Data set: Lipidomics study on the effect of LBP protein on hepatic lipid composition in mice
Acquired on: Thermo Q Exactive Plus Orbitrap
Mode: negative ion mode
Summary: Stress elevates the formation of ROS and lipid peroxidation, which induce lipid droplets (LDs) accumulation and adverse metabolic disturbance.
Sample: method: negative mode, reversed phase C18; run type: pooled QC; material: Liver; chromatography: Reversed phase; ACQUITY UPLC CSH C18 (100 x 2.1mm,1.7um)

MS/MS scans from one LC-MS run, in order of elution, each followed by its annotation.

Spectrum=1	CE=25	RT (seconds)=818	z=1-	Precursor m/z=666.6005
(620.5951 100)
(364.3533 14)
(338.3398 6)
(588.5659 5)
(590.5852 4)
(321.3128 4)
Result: Ion formula C41H80NO5-; adduct and structure open. Class: Sphingolipids. (p = 1.00).
Peak formulas, by exact mass: 338.3398 C22H44NO-; 590.5852 C39H76NO2- (loss of C2H4O3); 620.5951 C40H78NO3- (loss of CH2O2)

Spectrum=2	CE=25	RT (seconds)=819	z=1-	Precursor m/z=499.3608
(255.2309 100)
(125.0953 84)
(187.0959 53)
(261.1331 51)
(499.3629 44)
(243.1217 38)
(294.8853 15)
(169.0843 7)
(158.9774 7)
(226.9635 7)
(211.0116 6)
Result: Ion formula C28H51O7-; adduct and structure open. (p = 1.00).
Peak formulas, by exact mass: 125.0953 C8H13O-; 187.0959 C9H15O4-; 243.1217 C12H19O5-; 255.2309 C16H31O2-; 261.1331 C12H21O6-; 499.3629 C28H51O7- precursor

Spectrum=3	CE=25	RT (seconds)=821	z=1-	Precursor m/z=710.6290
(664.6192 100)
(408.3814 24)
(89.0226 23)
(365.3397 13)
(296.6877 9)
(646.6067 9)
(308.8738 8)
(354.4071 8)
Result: Ion formula C43H84NO6-; adduct and structure open. (p = 0.97).
Peak formulas, by exact mass: 354.4071 C24H52N-; 365.3397 C24H45O2-; 408.3814 C26H50NO2-; 664.6192 C42H82NO4- (loss of CH2O2)

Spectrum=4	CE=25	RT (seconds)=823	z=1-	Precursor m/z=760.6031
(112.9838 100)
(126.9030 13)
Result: Lipid Cer 42:2;O2 (C42H81NO3, [M+CF3COO]-); chains and positions are not fixed. This ion alone may not settle the call. (p = 0.90).
Peak formulas, by exact mass: 112.9838 C2F3O2-

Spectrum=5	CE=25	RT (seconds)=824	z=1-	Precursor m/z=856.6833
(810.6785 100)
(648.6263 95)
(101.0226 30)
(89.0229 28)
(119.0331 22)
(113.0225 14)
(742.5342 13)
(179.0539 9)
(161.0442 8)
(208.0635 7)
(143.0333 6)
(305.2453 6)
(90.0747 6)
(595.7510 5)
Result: Ion formula C49H94NO10-; adduct and structure open. (p = 0.99).
Peak formulas, by exact mass: 89.0229 C3H5O3-; 119.0331 C4H7O4-; 143.0333 C6H7O4-; 161.0442 C6H9O5-; 179.0539 C6H11O6-; 305.2453 C20H33O2-; 648.6263 C42H82NO3-; 810.6785 C48H92NO8- (loss of CH2O2)

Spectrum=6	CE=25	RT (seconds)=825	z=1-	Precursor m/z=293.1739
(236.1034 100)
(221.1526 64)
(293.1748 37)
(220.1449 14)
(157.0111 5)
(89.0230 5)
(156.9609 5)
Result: Ion formula C17H25O4-; adduct and structure open. (p = 1.00).
Peak formulas, by exact mass: 89.0230 C3H5O3-; 220.1449 C14H20O2-•; 221.1526 C14H21O2- (loss of C3H4O2); 236.1034 C13H16O4-•; 293.1748 C17H25O4- precursor

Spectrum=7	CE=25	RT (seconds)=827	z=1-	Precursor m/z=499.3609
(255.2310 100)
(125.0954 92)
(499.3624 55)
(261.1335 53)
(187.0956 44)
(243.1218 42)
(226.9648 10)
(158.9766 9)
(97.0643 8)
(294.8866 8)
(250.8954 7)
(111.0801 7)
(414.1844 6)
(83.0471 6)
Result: Ion formula C28H51O7-; adduct and structure open. Class: Glycerolipids. (p = 1.00).
Peak formulas, by exact mass: 97.0643 C6H9O-; 111.0801 C7H11O-; 125.0954 C8H13O-; 187.0956 C9H15O4-; 243.1218 C12H19O5-; 255.2310 C16H31O2-; 499.3624 C28H51O7- precursor

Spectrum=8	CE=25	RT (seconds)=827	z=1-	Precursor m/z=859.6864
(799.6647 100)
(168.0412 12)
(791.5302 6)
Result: Lipid: SM 42:1;O2 (C47H95N2O6P, [M+HCOO]-).
Peak formulas, by exact mass: 168.0412 C4H11NO4P-; 799.6647 C46H92N2O6P- (loss of C2H4O2)
